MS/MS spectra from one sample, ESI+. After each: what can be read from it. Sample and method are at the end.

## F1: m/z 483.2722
strong (>30%): 311.258 [C19H35O3+ loss of C3H9O6P]
medium (5-30%): 155.011 [C3H8O5P+] 447.251 [C22H40O7P+ loss of 2 H2O] 98.984 [H4O4P+] 83.086 [C6H11+] 97.101 [C7H13+] 91.054 [C7H7+]
weak (<5%): 105.070 [C8H9+] 121.101 [C9H13+] 133.101 [C10H13+] 81.070 [C6H9+] 237.222 [C16H29O+] 79.054 93.070 95.086 111.117 135.117 97.065 107.086 173.021 95.049 117.070 131.086 119.086 145.102 109.101 143.086 447.342 229.047 161.096 85.101 219.212 137.000 129.055 149.133 111.081
Interpretation: Ion C22H44O9P+, likely [M+H]+ of C22H43O9P; structure open. Class: Glycerophospholipids. Confidence 0.98. It comes off at 10.4 min.

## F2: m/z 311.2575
strong (>30%): 311.258 [precursor]
medium (5-30%): 83.086 [C6H11+] 97.101 [C7H13+] 111.117 [C8H15+] 81.070 [C6H9+] 95.086 [C7H11+]
weak (<5%): 121.101 [C9H13+ loss of C10H22O3] 135.117 [C10H15+ loss of C9H20O3] 93.070 [C7H9+] 107.086 [C8H11+] 85.101 [C6H13+] 109.101 [C8H13+] 97.065 [C6H9O+] 79.054 [C6H7+] 149.133 [C11H17+ loss of C8H18O3] 129.055 [C6H9O3+ loss of C13H26] 123.117 [C9H15+ loss of C10H20O3] 302.977 237.221 [C16H29O+ loss of C3H6O2] 111.080 [C7H11O+] 125.133 [C9H17+ loss of C10H18O3] 125.096 [C8H13O+ loss of C11H22O2] 279.173 237.165 163.148 139.112 91.054 219.212 137.133 133.101 181.101 119.086 169.102 246.952 83.049 261.164
Interpretation: Composition C19H35O3+; not identified further. Class: Glycerolipids. Confidence 1.00. It comes off at 10.4 min.

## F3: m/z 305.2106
strong (>30%): 91.054 [C7H7+] 79.054 [C6H7+] 105.070 [C8H9+] 305.211 [precursor] 93.070 [C7H9+] 81.070 [C6H9+] 133.101 [C10H13+ loss of C9H16O3]
medium (5-30%): 95.086 [C7H11+] 107.086 [C8H11+ loss of C11H18O3] 121.101 [C9H13+ loss of C10H16O3] 119.086 [C9H11+ loss of C10H18O3] 131.086 [C10H11+ loss of C9H18O3] 147.117 [C11H15+ loss of C8H14O3] 145.101 [C11H13+ loss of C8H16O3] 171.117 [C13H15+ loss of C6H14O3] 135.117 [C10H15+ loss of C9H14O3] 213.164 [C16H21+ loss of C3H8O3] 95.049 [C6H7O+] 117.070 [C9H9+ loss of C10H20O3] 109.101 [C8H13+ loss of C11H16O3] 221.154 [C14H21O2+ loss of C5H8O] 129.070 [C10H9+ loss of C9H20O3] 157.101 [C12H13+ loss of C7H16O3] 143.086 [C11H11+ loss of C8H18O3] 109.065 [C7H9O+ loss of C12H20O2] 159.117 [C12H15+ loss of C7H14O3]
weak (<5%): 111.081 [C7H11O+ loss of C12H18O2] 149.096 [C10H13O+ loss of C9H16O2] 245.154 137.096 83.086 85.065 129.055 135.080 97.065 185.133
Interpretation: Composition C19H29O3+; not identified further. Confidence 0.99. It comes off at 10.3 min.

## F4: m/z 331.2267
strong (>30%): 271.169 [C18H23O2+ loss of C3H8O] 191.107 [C12H15O2+ loss of C9H16O] 121.101 [C9H13+] 215.107 [C14H15O2+ loss of C7H16O] 151.076 [C9H11O2+ loss of C12H20O] 227.143 [C16H19O+ loss of C5H12O2] 177.091 [C11H13O2+ loss of C10H18O] 228.151 [C16H20O+•] 229.159 [C16H21O+ loss of C5H10O2] 213.128 [C15H17O+ loss of C6H14O2]
medium (5-30%): 163.112 [C11H15O+ loss of C10H16O2] 173.096 [C12H13O+ loss of C9H18O2] 189.128 [C13H17O+ loss of C8H14O2] 171.117 [C13H15+ loss of C8H16O3] 185.096 [C13H13O+ loss of C8H18O2] 147.117 [C11H15+ loss of C10H16O3] 145.101 [C11H13+ loss of C10H18O3] 149.096 [C10H13O+ loss of C11H18O2] 211.148 [C16H19+ loss of C5H12O3] 135.080 [C9H11O+ loss of C12H20O2] 159.081 [C11H11O+ loss of C10H20O2] 105.070 [C8H9+] 195.117 109.065 [C7H9O+] 163.076 [C10H11O2+ loss of C11H20O] 133.101 [C10H13+ loss of C11H18O3] 95.049 [C6H7O+] 119.086 [C9H11+] 169.101 [C13H13+ loss of C8H18O3] 131.086 [C10H11+] 107.086 [C8H11+] 123.080 [C8H11O+] 93.070 [C7H9+] 229.124 143.086 [C11H11+ loss of C10H20O3] 209.133
Interpretation: Composition C21H31O3+; not identified further. Confidence 1.00. It comes off at 10.3 min.

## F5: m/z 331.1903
strong (>30%): 271.169 [C18H23O2+ loss of C2H4O2] 191.107 [C12H15O2+ loss of C8H12O2] 121.101 [C9H13+] 215.107 [C14H15O2+ loss of C6H12O2] 151.076 [C9H11O2+ loss of C11H16O2] 227.143 [C16H19O+ loss of C4H8O3] 177.091 [C11H13O2+ loss of C9H14O2] 213.128 [C15H17O+ loss of C5H10O3] 228.151 [C16H20O+•]
medium (5-30%): 229.159 [C16H21O+ loss of C4H6O3] 163.112 [C11H15O+ loss of C9H12O3] 173.096 [C12H13O+ loss of C8H14O3] 189.128 [C13H17O+ loss of C7H10O3] 171.117 [C13H15+ loss of C7H12O4] 145.101 [C11H13+ loss of C9H14O4] 105.070 [C8H9+] 147.117 [C11H15+ loss of C9H12O4] 185.096 [C13H13O+ loss of C7H14O3] 135.080 [C9H11O+ loss of C11H16O3] 149.096 [C10H13O+ loss of C10H14O3] 211.148 [C16H19+ loss of C4H8O4] 159.081 [C11H11O+ loss of C9H16O3] 131.086 [C10H11+] 119.086 [C9H11+] 195.117 [C15H15+ loss of C5H12O4] 109.065 [C7H9O+] 133.101 [C10H13+ loss of C10H14O4] 81.070 [C6H9+] 93.070 [C7H9+] 169.101 [C13H13+ loss of C7H14O4] 95.049 [C6H7O+] 331.188 [precursor] 163.076 [C10H11O2+ loss of C10H16O2] 107.086 [C8H11+] 123.081 [C8H11O+] 91.054 [C7H7+]
Interpretation: Composition C20H27O4+; not identified further. Confidence 0.99. It comes off at 10.3 min.

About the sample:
Organism or sample type: Pseudo-nitzschia delicatissima
MS platform: Q-Exactive
Study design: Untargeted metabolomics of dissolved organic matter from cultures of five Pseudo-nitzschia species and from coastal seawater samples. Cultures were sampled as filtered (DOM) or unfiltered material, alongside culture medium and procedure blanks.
Sample metadata: extract: unfiltered; material: culture dissolved organic matter
Data set: Pseudonitzschia Metabolomes
